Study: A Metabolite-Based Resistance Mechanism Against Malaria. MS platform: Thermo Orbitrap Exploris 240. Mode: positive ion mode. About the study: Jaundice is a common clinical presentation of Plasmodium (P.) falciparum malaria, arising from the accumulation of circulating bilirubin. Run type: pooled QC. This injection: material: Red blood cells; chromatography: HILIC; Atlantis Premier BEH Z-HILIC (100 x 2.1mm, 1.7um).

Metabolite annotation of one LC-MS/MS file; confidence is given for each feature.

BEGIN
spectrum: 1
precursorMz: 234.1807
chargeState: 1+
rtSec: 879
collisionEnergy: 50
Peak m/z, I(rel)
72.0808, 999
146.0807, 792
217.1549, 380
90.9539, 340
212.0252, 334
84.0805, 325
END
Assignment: C10H24N3O3+; most likely C10H23N3O3 as [M+H]+. No structure assigned. (p = 0.94).
Peak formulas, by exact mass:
72.0808 C4H10N+
84.0805 C5H10N+
146.0807 C6H12NO3+ loss of C4H12N2
217.1549 C10H21N2O3+ loss of NH3
Possible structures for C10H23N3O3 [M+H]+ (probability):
NCCCCNCCCNC(=O)C(O)CO (in silico), p=17%
NCCCNCCCCNC(=O)C(O)CO (in silico), p=5%
something else, p=78%

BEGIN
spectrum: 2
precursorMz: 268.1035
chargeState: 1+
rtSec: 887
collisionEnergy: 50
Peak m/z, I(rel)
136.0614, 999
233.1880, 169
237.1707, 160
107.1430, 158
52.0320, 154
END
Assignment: Composition C10H14N5O4+; not identified further. (p = 0.91).
Peak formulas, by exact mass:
136.0614 C5H6N5+
Possible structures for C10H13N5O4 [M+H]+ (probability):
2-(hydroxymethyl)-5-(2-imino-1H-purin-9-yl)oxolane-3,4-diol, N=c1nc2c(c[nH]1)ncn2C1OC(CO)C(O)C1O, p=15%
Adenosine, Nc1ncnc2c1ncn2C1OC(CO)C(O)C1O, p=6%
2-(6-aminopurin-9-yl)oxane-3,4,5-triol, Nc1ncnc2c1ncn2C1OCC(O)C(O)C1O, p=4%
something else, p=75%

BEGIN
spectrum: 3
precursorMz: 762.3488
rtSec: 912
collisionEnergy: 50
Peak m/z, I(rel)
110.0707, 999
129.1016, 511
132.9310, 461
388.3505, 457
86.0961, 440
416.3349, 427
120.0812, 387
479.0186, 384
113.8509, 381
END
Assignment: Unassigned.
